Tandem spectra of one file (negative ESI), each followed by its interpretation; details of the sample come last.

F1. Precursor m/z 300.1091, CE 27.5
123.0328 | 11 (C6H5NO2-•)
138.0562 | 100 (C7H8NO2-)
139.0598 | 2
180.0668 | 2
300.1096 | 4 (C13H18NO7- precursor)
Call: Ion C13H18NO7-, likely [M-H]- of C13H19NO7; structure open.
Candidates for C13H19NO7 [M-H]-, with the chance of each: CCC1=C(C)C(=O)N(C2OC(CO)C(O)C(O)C2O)C1=O, p=0.33 | not listed, p=0.67

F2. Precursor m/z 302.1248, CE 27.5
55.0188 | 12 (C3H3O-)
59.0139 | 65 (C2H3O2-)
71.0139 | 100 (C3H3O2-)
73.0296 | 44 (C3H5O2-)
83.0140 | 25 (C4H3O2-)
85.0296 | 54 (C4H5O2-)
99.0090 | 14 (C4H3O3-)
101.0246 | 100 (C4H5O3-)
111.0089 | 16 (C5H3O3-)
113.0246 | 50 (C5H5O3-)
138.0562 | 21 (C7H8NO2-)
161.0458 | 34 (C6H9O5-)
172.0439 | 50
302.1249 | 33 (C13H20NO7- precursor)
Call: Ion C13H20NO7-, likely [M-H]- of C13H21NO7; structure open.

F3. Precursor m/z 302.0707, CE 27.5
58.9961 | 7 (C2H3S-)
59.0137 | 3
68.9761 | 7
102.9860 | 15 (C3H3O2S-)
112.0406 | 3
138.0562 | 36 (C7H8NO2-)
140.0719 | 32 (C7H10NO2-)
172.0440 | 100 (C7H10NO2S-)
173.0468 | 4
198.0595 | 2
260.0599 | 19 (C10H14NO5S- loss of C2H2O)
Call: Ion C12H16NO6S-; neutral C12H17NO6S, RDBE 5; structure open.

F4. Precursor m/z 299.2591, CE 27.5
65.0926 | 3
66.8843 | 3
251.2373 | 6
253.2539 | 99 (C17H33O- loss of CH2O2)
254.2586 | 6
299.2593 | 100 (C18H35O3- precursor)
Call: The ion is C18H35O3-. Likely class: Fatty Acyls.

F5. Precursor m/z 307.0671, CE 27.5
57.0345 | 9 (C3H5O-)
59.0138 | 47 (C2H3O2-)
71.0138 | 57 (C3H3O2-)
72.9931 | 21 (C2HO3-)
73.0295 | 15 (C3H5O2-)
83.0138 | 10 (C4H3O2-)
85.0295 | 27 (C4H5O2-)
89.0245 | 19 (C3H5O3-)
101.0244 | 100 (C4H5O3-)
113.0245 | 23 (C5H5O3-)
127.0038 | 11 (C5H3O4-)
143.0352 | 7 (C6H7O4-)
263.0767 | 10
307.0671 | 56 (C11H15O10- precursor)
Call: Ion C11H15O10-, likely [M-H]- of C11H16O10; structure open.

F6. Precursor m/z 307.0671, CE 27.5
59.0138 | 46 (C2H3O2-)
69.0619 | 7
71.0139 | 55 (C3H3O2-)
72.9931 | 18 (C2HO3-)
73.0295 | 15 (C3H5O2-)
83.0140 | 11 (C4H3O2-)
85.0296 | 25 (C4H5O2-)
89.0245 | 17 (C3H5O3-)
99.0089 | 8 (C4H3O3-)
101.0245 | 100 (C4H5O3-)
113.0245 | 23 (C5H5O3-)
127.0039 | 8 (C5H3O4-)
263.0770 | 9 (C10H15O8- loss of CO2)
307.0672 | 51 (C11H15O10- precursor)
Call: Ion C11H15O10-, likely [M-H]- of C11H16O10; structure open.

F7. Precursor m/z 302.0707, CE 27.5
58.9960 | 6 (C2H3S-)
59.0137 | 2
102.9860 | 13 (C3H3O2S-)
112.0404 | 2
138.0563 | 33 (C7H8NO2-)
140.0720 | 16 (C7H10NO2-)
172.0440 | 100 (C7H10NO2S-)
173.0475 | 3
198.0596 | 3
260.0601 | 17 (C10H14NO5S- loss of C2H2O)
Call: Ion C12H16NO6S-; neutral C12H17NO6S, RDBE 5; structure open.

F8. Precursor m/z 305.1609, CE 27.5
55.0188 | 8 (C3H3O-)
57.0345 | 11 (C3H5O-)
59.0139 | 46 (C2H3O2-)
71.0139 | 100 (C3H3O2-)
73.0295 | 31 (C3H5O2-)
83.0140 | 14 (C4H3O2-)
85.0296 | 45 (C4H5O2-)
89.0246 | 17 (C3H5O3-)
99.0090 | 16 (C4H3O3-)
101.0246 | 69 (C4H5O3-)
113.0246 | 37 (C5H5O3-)
143.1080 | 10 (C8H15O2-)
161.0458 | 23 (C6H9O5-)
305.1620 | 11 (C14H25O7- precursor)
Call: The ion is C14H25O7-.

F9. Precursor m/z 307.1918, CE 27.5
83.0504 | 9 (C5H7O-)
84.0215 | 12
95.0504 | 42 (C6H7O-)
109.0659 | 14 (C7H9O-)
111.0454 | 9 (C6H7O2-)
113.0610 | 50 (C6H9O2-)
151.1130 | 8 (C10H15O-)
209.1187 | 9 (C12H17O3- loss of C6H10O)
211.1342 | 13 (C12H19O3- loss of C6H8O)
233.1549 | 22 (C15H21O2- loss of C3H6O2)
245.1910 | 17 (C17H25O- loss of CH2O3)
263.2018 | 8 (C17H27O2- loss of CO2)
289.1812 | 84 (C18H25O3- loss of H2O)
307.1917 | 100 (C18H27O4- precursor)
Call: The ion is C18H27O4-.

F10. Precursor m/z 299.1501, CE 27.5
59.0138 | 5 (C2H3O2-)
97.0295 | 10 (C5H5O2-)
109.0659 | 11 (C7H9O-)
110.0375 | 3
163.1130 | 16 (C11H15O-)
174.0324 | 4
181.1237 | 6 (C11H17O2-)
189.0932 | 3
202.0275 | 7
207.1027 | 100 (C12H15O3- loss of C3H8O3)
208.1063 | 5
225.1133 | 54 (C12H17O4- loss of C3H6O2)
226.1170 | 4
299.1501 | 65 (C15H23O6- precursor)
Call: The ion is C15H23O6-.

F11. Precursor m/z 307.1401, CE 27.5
59.0138 | 54 (C2H3O2-)
71.0139 | 31 (C3H3O2-)
85.0295 | 7 (C4H5O2-)
89.0245 | 26 (C3H5O3-)
101.0245 | 19 (C4H5O3-)
113.0246 | 9 (C5H5O3-)
119.0353 | 11 (C4H7O4-)
119.0500 | 4 (C8H7O-)
127.0766 | 11 (C7H11O2-)
145.0663 | 11 (C10H9O-)
145.0871 | 9 (C7H13O3-)
173.0608 | 7 (C11H9O2-)
217.0512 | 4
307.1402 | 100 (C13H23O8- precursor)
Call: The ion is C13H23O8-. Likely class: Fatty Acyls.

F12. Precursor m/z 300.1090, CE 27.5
59.0139 | 2
68.0141 | 3
123.0327 | 6
138.0562 | 100 (C7H8NO2-)
139.0596 | 3
167.0588 | 2
180.0667 | 6 (C9H10NO3-)
300.1088 | 13 (C13H18NO7- precursor)
Call: Ion C13H18NO7-, likely [M-H]- of C13H19NO7; structure open.
Candidates for C13H19NO7 [M-H]-, with the chance of each: CCC1=C(C)C(=O)N(C2OC(CO)C(O)C(O)C2O)C1=O, p=0.33 | not listed, p=0.67

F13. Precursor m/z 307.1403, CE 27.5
59.0139 | 52 (C2H3O2-)
71.0139 | 25 (C3H3O2-)
73.0296 | 2 (C3H5O2-)
83.0139 | 3 (C4H3O2-)
85.0296 | 7 (C4H5O2-)
89.0246 | 24 (C3H5O3-)
99.0817 | 21
101.0245 | 19 (C4H5O3-)
113.0247 | 9 (C5H5O3-)
119.0351 | 10 (C4H7O4-)
127.0767 | 6 (C7H11O2-)
129.0925 | 2
145.0872 | 64 (C7H13O3-)
307.1402 | 100 (C13H23O8- precursor)
Call: Level 3: related to the [M-H]- ion of 2-methylidene-4-[(2R,3R,4S,5S,6R)-3,4,5-trihydroxy-6-(hydroxymethyl)oxan-2-yl]oxybutanoic acid, C=C(CCOC1OC(CO)C(O)C(O)C1O)C(=O)O, with +C2H6 (+30.0470 Da). (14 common, 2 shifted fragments) So [M-H]- of C13H24O8. Treat the relationship as a lead only.

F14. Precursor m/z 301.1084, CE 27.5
80.0268 | 23 (C5H4O-•)
81.0346 | 7 (C5H5O-)
93.0347 | 3
97.0296 | 4
107.0503 | 6 (C7H7O-)
109.0660 | 60 (C7H9O-)
138.0685 | 5
147.0453 | 2
151.0041 | 7
153.0558 | 100 (C8H9O3-)
154.0591 | 4
178.9992 | 2
257.1297 | 4
273.0406 | 3
Call: Ion C17H17O5-, likely [M-H]- of C17H18O5; structure open.

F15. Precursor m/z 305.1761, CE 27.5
57.0345 | 8 (C3H5O-)
121.0659 | 6 (C8H9O-)
123.0818 | 21 (C8H11O-)
133.0296 | 10 (C8H5O2-)
133.0660 | 18 (C9H9O-)
134.0741 | 20 (C9H10O-•)
136.0528 | 7
166.0638 | 9
173.0977 | 7 (C12H13O-)
178.0271 | 11 (C9H6O4-•)
217.1600 | 10 (C15H21O- loss of C3H4O3)
261.1859 | 100 (C17H25O2- loss of CO2)
262.1885 | 8
305.1768 | 15 (C18H25O4- precursor)
Call: Ion C18H25O4-, likely [M-H]- of C18H26O4; structure open.

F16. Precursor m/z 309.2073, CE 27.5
111.0817 | 38 (C7H11O-)
169.1235 | 7 (C10H17O2-)
181.1233 | 3
197.1185 | 100 (C11H17O3-)
198.1217 | 5
199.1344 | 4
209.1547 | 5 (C13H21O2-)
211.1335 | 10
227.1297 | 4
251.1653 | 4 (C15H23O3- loss of C3H6O)
263.2016 | 5 (C17H27O2- loss of CH2O2)
265.1807 | 3
291.1967 | 19 (C18H27O3- loss of H2O)
309.2075 | 39 (C18H29O4- precursor)
Call: The ion is C18H29O4-.

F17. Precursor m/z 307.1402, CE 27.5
58.0059 | 3
59.0139 | 80 (C2H3O2-)
69.0877 | 3
69.0919 | 5
71.0139 | 26 (C3H3O2-)
72.9930 | 3
85.0295 | 6 (C4H5O2-)
89.0246 | 25 (C3H5O3-)
101.0246 | 19 (C4H5O3-)
113.0247 | 9 (C5H5O3-)
119.0353 | 9 (C4H7O4-)
127.0769 | 8 (C7H11O2-)
145.0873 | 15 (C7H13O3-)
307.1402 | 100 (C13H23O8- precursor)
Call: The ion is C13H23O8-. Likely class: Fatty Acyls.

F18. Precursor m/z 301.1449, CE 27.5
71.0140 | 7 (C3H3O2-)
97.0296 | 6 (C5H5O2-)
172.0531 | 11 (C11H8O2-•)
173.0603 | 4 (C11H9O2-)
200.0480 | 49 (C12H8O3-•)
201.0533 | 4
201.0922 | 7 (C13H13O2-)
213.0554 | 3
216.0790 | 4
228.0793 | 12 (C14H12O3-•)
229.0870 | 100 (C14H13O3- loss of C4H8O)
230.0909 | 7
272.1055 | 19 (C16H16O4-•)
301.1447 | 68 (C18H21O4- precursor)
Call: Ion C18H21O4-, likely [M-H]- of C18H22O4; structure open.

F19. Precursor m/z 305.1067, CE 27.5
57.0344 | 4 (C3H5O-)
59.0139 | 2
70.9040 | 3
71.0137 | 2
87.0089 | 17 (C3H3O3-)
102.9862 | 3
120.9967 | 69 (C3H5O3S-)
121.1028 | 6 (C9H13-)
155.0902 | 8 (C9H15S-)
173.1006 | 36 (C9H17OS-)
183.1029 | 9 (C10H15O3-)
217.0905 | 72 (C10H17O3S- loss of C3H4O3)
218.0936 | 3
305.1067 | 100 (C13H21O6S- precursor)
Call: Ion formula probably C13H21O6S-.

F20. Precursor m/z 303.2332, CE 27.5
50.9194 | 1
59.0138 | 9 (C2H3O2-)
77.0282 | 1
163.0230 | 1
202.1450 | 1
205.1964 | 3 (C15H25- loss of C5H6O2)
230.7392 | 1
259.2431 | 14 (C19H31- loss of CO2)
285.2248 | 2
303.2330 | 100 (C20H31O2- precursor)
Call: Ion C20H31O2-, likely [M-H]- of C20H32O2; structure open. Likely class: Fatty Acyls.

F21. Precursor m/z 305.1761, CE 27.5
71.0502 | 10 (C4H7O-)
79.0553 | 9 (C6H7-)
97.0658 | 14 (C6H9O-)
117.0712 | 54 (C9H9-)
123.0818 | 8 (C8H11O-)
125.0975 | 30 (C8H13O-)
135.0818 | 98 (C9H11O-)
209.1183 | 15 (C12H17O3- loss of C6H8O)
243.1754 | 10 (C17H23O- loss of CH2O3)
249.1495 | 35 (C15H21O3- loss of C3H4O)
277.1819 | 14 (C17H25O3- loss of CO)
287.1656 | 85 (C18H23O3- loss of H2O)
288.1703 | 9
305.1761 | 100 (C18H25O4- precursor)
Call: Ion C18H25O4-, likely [M-H]- of C18H26O4; structure open.

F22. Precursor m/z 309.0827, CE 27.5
59.0138 | 9 (C2H3O2-)
71.0139 | 5 (C3H3O2-)
85.0295 | 70 (C4H5O2-)
89.0245 | 5 (C3H5O3-)
101.0245 | 2
113.0247 | 2
129.0195 | 100 (C5H5O4-)
309.0836 | 9 (C11H17O10- precursor)
Call: The ion is C11H17O10-.

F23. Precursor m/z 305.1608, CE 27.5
55.0187 | 9 (C3H3O-)
57.0345 | 9 (C3H5O-)
59.0138 | 54 (C2H3O2-)
71.0139 | 100 (C3H3O2-)
73.0295 | 30 (C3H5O2-)
83.0139 | 14 (C4H3O2-)
85.0296 | 51 (C4H5O2-)
89.0245 | 20 (C3H5O3-)
96.9602 | 19
99.0089 | 15 (C4H3O3-)
101.0245 | 67 (C4H5O3-)
113.0246 | 42 (C5H5O3-)
143.1079 | 18 (C8H15O2-)
161.0455 | 28 (C6H9O5-)
Call: The ion is C14H25O7-.

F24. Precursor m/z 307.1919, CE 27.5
59.0136 | 2
71.0501 | 5 (C4H7O-)
83.0503 | 2
109.0660 | 12 (C7H9O-)
111.0455 | 6 (C6H7O2-)
127.0765 | 4 (C7H11O2-)
145.0660 | 2
167.1081 | 2
195.1392 | 3
245.1910 | 9 (C17H25O- loss of CH2O3)
287.1650 | 3
289.1812 | 100 (C18H25O3- loss of H2O)
290.1849 | 9
307.1913 | 11 (C18H27O4- precursor)
Call: The ion is C18H27O4-.

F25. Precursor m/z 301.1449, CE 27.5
159.0455 | 9 (C10H7O2-)
172.0532 | 10 (C11H8O2-•)
174.0319 | 13 (C10H6O3-•)
187.0398 | 15 (C11H7O3-)
200.0479 | 8 (C12H8O3-•)
200.0845 | 14 (C13H12O2-•)
201.0557 | 14 (C12H9O3-)
201.0923 | 22 (C13H13O2-)
216.0801 | 13 (C13H12O3-•)
229.0872 | 41 (C14H13O3- loss of C4H8O)
229.1228 | 25
272.1063 | 17 (C16H16O4-•)
273.1496 | 11 (C17H21O3- loss of CO)
301.1448 | 100 (C18H21O4- precursor)
Call: Ion C18H21O4-, likely [M-H]- of C18H22O4; structure open.

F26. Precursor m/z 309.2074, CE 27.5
121.1025 | 11 (C9H13-)
125.0973 | 10 (C8H13O-)
171.1030 | 5 (C9H15O3-)
185.1188 | 12 (C10H17O3-)
197.1187 | 4
209.1175 | 2
211.1341 | 66 (C12H19O3- loss of C6H10O)
212.1376 | 5
221.1549 | 3
251.1635 | 5
273.1852 | 2
291.1968 | 100 (C18H27O3- loss of H2O)
292.2005 | 8
309.2066 | 7 (C18H29O4- precursor)
Call: The ion is C18H29O4-. Likely class: Fatty Acyls.

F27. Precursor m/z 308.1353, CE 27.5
58.0060 | 8
59.0139 | 100 (C2H3O2-)
71.0139 | 79 (C3H3O2-)
72.0172 | 7
72.9930 | 14 (C2HO3-)
73.0295 | 9 (C3H5O2-)
85.0295 | 53 (C4H5O2-)
87.0089 | 7 (C3H3O3-)
89.0245 | 57 (C3H5O3-)
101.0246 | 46 (C4H5O3-)
113.0248 | 28 (C5H5O3-)
119.0352 | 24 (C4H7O4-)
129.0194 | 33 (C5H5O4-)
161.0458 | 13 (C6H9O5-)
Call: Ion formula probably C12H22NO8-.

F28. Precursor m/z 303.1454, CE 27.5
59.0139 | 100 (C2H3O2-)
139.1131 | 31 (C9H15O-)
153.1286 | 18 (C10H17O-)
155.1080 | 18 (C9H15O2-)
163.1131 | 8 (C11H15O-)
181.1236 | 34 (C11H17O2-)
183.1028 | 30 (C10H15O3-)
199.1341 | 69 (C11H19O3-)
200.1385 | 5
201.1135 | 53 (C10H17O4-)
225.1135 | 13 (C12H17O4- loss of C2H6O3)
243.1239 | 96 (C12H19O5- loss of C2H4O2)
261.1344 | 68 (C12H21O6- loss of C2H2O)
303.1458 | 38 (C14H23O7- precursor)
Call: The ion is C14H23O7-.

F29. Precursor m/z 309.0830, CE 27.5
59.0138 | 29 (C2H3O2-)
71.0139 | 13 (C3H3O2-)
85.0296 | 75 (C4H5O2-)
89.0245 | 14 (C3H5O3-)
101.0245 | 8 (C4H5O3-)
113.0246 | 5 (C5H5O3-)
119.0351 | 7 (C4H7O4-)
129.0196 | 100 (C5H5O4-)
130.0229 | 3
309.0820 | 8 (C11H17O10- precursor)
Call: Ion C11H17O10-, likely [M-H]- of C11H18O10; structure open.

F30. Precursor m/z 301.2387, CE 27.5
61.9884 | 1
84.0458 | 1
151.0041 | 1
175.0405 | 1
204.0794 | 1
223.2087 | 1
225.2225 | 12 (C15H29O- loss of C2H4O3)
245.0457 | 1
253.2177 | 8 (C16H29O2- loss of CH4O2)
255.2334 | 21 (C16H31O2- loss of CH2O2)
256.2380 | 1
301.2387 | 100 (C17H33O4- precursor)
Call: The ion is C17H33O4-.

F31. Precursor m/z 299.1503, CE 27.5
59.0139 | 5 (C2H3O2-)
97.0297 | 9 (C5H5O2-)
109.0660 | 10 (C7H9O-)
110.0374 | 4
135.0819 | 3
136.0532 | 2
142.0271 | 3
163.1131 | 16 (C11H15O-)
181.1240 | 5 (C11H17O2-)
207.1028 | 100 (C12H15O3- loss of C3H8O3)
208.1058 | 4
225.1135 | 49 (C12H17O4- loss of C3H6O2)
226.1165 | 3
299.1503 | 65 (C15H23O6- precursor)
Call: The ion is C15H23O6-.

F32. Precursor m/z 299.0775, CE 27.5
59.0139 | 4 (C2H3O2-)
71.0139 | 2
93.0347 | 91 (C6H5O-)
94.0382 | 3
137.0246 | 100 (C7H5O3-)
138.0279 | 3
299.0762 | 2 (C13H15O8- precursor)
Call: Ion C13H15O8-, likely [M-H]- of C13H16O8; structure open. Likely class: Organooxygen compounds.
Candidates for C13H16O8 [M-H]-, with the chance of each: Benzoic acid + 1O, O-Hex, O=C(O)c1ccc(OC2OC(CO)C(O)C(O)C2O)cc1, p=0.15 | not listed, p=0.85

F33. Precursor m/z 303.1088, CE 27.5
59.0139 | 100 (C2H3O2-)
71.0138 | 80 (C3H3O2-)
85.0293 | 19 (C4H5O2-)
89.0246 | 66 (C3H5O3-)
97.0661 | 16
101.0246 | 33 (C4H5O3-)
113.0245 | 33 (C5H5O3-)
119.0353 | 33 (C4H7O4-)
123.0453 | 36 (C7H7O2-)
129.0561 | 31
141.0560 | 15 (C7H9O3-)
199.0063 | 10
242.9958 | 23
303.1104 | 49 (C13H19O8- precursor)
Call: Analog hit: Hydroxytyrosol 1-O-glucoside | OCC1OC(OCCc2ccc(O)c(O)c2)C(O)C(O)C1O | [M-H]- | delta -12.0000 | -C. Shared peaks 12, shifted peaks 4. Formula C13H20O8, [M-H]-. The scaffold is a hypothesis.

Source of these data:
Organism listed for the study: Lygodium japonicum
Mass spectrometer: Q Exactive
Title: Reference metabolome of Lygodium japonicum, several tissues, redundant spectra removed
